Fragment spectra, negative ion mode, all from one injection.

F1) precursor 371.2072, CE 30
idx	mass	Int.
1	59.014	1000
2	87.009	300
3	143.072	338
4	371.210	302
Composition C19H31O7-; not identified further. (p = 0.96). Eluted at 901 s.
Fragment ions: m/z 371.210 C19H31O7- (precursor); m/z 143.072 C7H11O3-; m/z 87.009 C3H3O3-; m/z 59.014 C2H3O2-

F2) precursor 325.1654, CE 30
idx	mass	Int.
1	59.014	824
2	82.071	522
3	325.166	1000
Composition C17H25O6-; not identified further. This ion alone may not settle the call. (p = 0.92). Eluted at 901 s.
Fragment ions: m/z 325.166 C17H25O6- (precursor); m/z 59.014 C2H3O2-

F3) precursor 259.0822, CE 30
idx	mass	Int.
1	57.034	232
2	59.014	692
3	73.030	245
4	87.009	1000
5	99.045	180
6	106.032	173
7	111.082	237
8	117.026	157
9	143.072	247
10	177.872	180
Composition C11H15O7-; not identified further. (p = 0.99). Eluted at 901 s.
Fragment ions: m/z 143.072 C7H11O3-; m/z 111.082 C7H11O-; m/z 99.045 C5H7O2-; m/z 87.009 C3H3O3-; m/z 73.030 C3H5O2-; m/z 59.014 C2H3O2-; m/z 57.034 C3H5O-

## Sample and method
Organism or sample type: Caenorhabditis elegans
Acquired on: Thermo Orbitrap ID-X Tribrid
Medium: NGM plates with OP50, 51 mM NaCl
Time: day 1 adult
Genotype: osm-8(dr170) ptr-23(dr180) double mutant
Method: negative mode lipidomics, C18
Material: whole worms (day 1 adults)
This injection: sample source: C.Elegans tissue
Project: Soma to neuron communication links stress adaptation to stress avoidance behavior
